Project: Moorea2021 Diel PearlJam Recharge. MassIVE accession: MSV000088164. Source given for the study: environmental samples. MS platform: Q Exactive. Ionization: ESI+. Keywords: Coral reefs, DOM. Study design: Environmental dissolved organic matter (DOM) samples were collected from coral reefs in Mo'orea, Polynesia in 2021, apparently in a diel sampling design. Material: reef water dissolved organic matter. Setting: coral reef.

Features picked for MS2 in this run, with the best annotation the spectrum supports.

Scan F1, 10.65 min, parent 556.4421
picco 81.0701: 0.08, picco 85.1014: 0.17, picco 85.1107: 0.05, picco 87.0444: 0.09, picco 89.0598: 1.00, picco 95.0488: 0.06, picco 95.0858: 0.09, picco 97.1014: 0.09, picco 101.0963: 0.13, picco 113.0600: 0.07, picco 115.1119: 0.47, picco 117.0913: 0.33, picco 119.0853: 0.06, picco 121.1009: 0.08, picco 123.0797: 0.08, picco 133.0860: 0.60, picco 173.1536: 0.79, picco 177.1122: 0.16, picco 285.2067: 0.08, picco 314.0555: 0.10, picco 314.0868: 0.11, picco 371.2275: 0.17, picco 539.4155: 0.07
Likely formula C28H58O9 ([M+NH4]+, ion C28H62NO9+).
Assigned peaks: 81.0701 C6H9+; 85.1014 C6H13+; 87.0444 C4H7O2+; 89.0598 C4H9O2+; 95.0488 C6H7O+; 95.0858 C7H11+; 97.1014 C7H13+; 101.0963 C6H13O+; 113.0600 C6H9O2+; 115.1119 C7H15O+; 117.0913 C6H13O2+; 119.0853 C9H11+; 121.1009 C9H13+; 123.0797 C8H11O+; 133.0860 C6H13O3+; 173.1536 C10H21O2+; 177.1122 C8H17O4+; 285.2067 C16H29O4+; 371.2275 C16H35O9+; 539.4155 C28H59O9+ loss of NH3

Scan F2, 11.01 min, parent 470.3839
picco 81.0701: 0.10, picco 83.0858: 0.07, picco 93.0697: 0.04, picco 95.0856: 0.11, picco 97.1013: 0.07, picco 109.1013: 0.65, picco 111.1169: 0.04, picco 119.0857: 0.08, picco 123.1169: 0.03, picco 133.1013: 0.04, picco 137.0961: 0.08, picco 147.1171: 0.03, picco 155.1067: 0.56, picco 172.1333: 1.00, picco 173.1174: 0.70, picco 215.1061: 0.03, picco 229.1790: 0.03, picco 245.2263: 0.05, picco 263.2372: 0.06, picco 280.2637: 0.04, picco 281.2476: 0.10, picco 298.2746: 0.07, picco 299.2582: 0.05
Ion formula C27H52NO5+; adduct and structure open.
Assigned peaks: 81.0701 C6H9+; 83.0858 C6H11+; 95.0856 C7H11+; 97.1013 C7H13+; 109.1013 C8H13+; 111.1169 C8H15+; 119.0857 C9H11+; 137.0961 C9H13O+; 155.1067 C9H15O2+; 172.1333 C9H18NO2+; 173.1174 C9H17O3+; 245.2263 C18H29+; 263.2372 C18H31O+; 281.2476 C18H33O2+; 298.2746 C18H36NO2+; 299.2582 C18H35O3+

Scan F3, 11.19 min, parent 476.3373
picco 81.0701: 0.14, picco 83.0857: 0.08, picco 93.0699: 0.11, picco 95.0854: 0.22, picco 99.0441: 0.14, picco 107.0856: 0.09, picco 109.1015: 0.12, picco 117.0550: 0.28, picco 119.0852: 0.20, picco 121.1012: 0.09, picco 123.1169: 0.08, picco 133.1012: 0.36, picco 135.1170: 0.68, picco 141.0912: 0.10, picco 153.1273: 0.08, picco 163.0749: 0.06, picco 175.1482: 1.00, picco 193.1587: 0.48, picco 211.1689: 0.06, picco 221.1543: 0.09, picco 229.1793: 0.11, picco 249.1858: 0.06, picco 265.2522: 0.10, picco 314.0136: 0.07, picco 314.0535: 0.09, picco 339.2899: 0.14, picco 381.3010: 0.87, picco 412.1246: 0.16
Tentative composition C28H46NO5+.
Assigned peaks: 81.0701 C6H9+; 83.0857 C6H11+; 93.0699 C7H9+; 95.0854 C7H11+; 99.0441 C5H7O2+; 107.0856 C8H11+; 109.1015 C8H13+; 117.0550 C5H9O3+; 119.0852 C9H11+; 121.1012 C9H13+; 123.1169 C9H15+; 133.1012 C10H13+; 135.1170 C10H15+; 141.0912 C8H13O2+; 153.1273 C10H17O+; 163.0749 C10H11O2+; 175.1482 C13H19+; 193.1587 C13H21O+; 211.1689 C13H23O2+; 221.1543 C14H21O2+; 229.1793 C13H25O3+; 249.1858 C16H25O2+; 265.2522 C18H33O+; 339.2899 C21H39O3+; 381.3010 C23H41O4+ loss of C5H5NO

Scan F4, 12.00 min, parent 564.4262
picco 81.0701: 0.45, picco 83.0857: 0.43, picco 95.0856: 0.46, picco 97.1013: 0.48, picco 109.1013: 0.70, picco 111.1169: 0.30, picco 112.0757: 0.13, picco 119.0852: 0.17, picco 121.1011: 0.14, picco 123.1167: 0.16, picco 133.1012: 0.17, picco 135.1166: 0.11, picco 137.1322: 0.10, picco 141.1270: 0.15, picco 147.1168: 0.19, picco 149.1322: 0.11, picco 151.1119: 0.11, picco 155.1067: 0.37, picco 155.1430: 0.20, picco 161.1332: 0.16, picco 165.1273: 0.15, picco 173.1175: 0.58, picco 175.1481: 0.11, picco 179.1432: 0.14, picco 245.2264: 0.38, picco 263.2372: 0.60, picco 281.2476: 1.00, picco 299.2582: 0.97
Tentative composition C33H58NO6+.
Assigned peaks: 81.0701 C6H9+; 83.0857 C6H11+; 95.0856 C7H11+; 97.1013 C7H13+; 109.1013 C8H13+; 111.1169 C8H15+; 112.0757 C6H10NO+; 119.0852 C9H11+; 121.1011 C9H13+; 123.1167 C9H15+; 133.1012 C10H13+; 135.1166 C10H15+; 137.1322 C10H17+; 141.1270 C9H17O+; 147.1168 C11H15+; 149.1322 C11H17+; 151.1119 C10H15O+; 155.1067 C9H15O2+; 155.1430 C10H19O+; 161.1332 C12H17+; 165.1273 C11H17O+; 173.1175 C9H17O3+; 175.1481 C13H19+; 179.1432 C12H19O+; 245.2264 C18H29+; 263.2372 C18H31O+; 281.2476 C18H33O2+; 299.2582 C18H35O3+
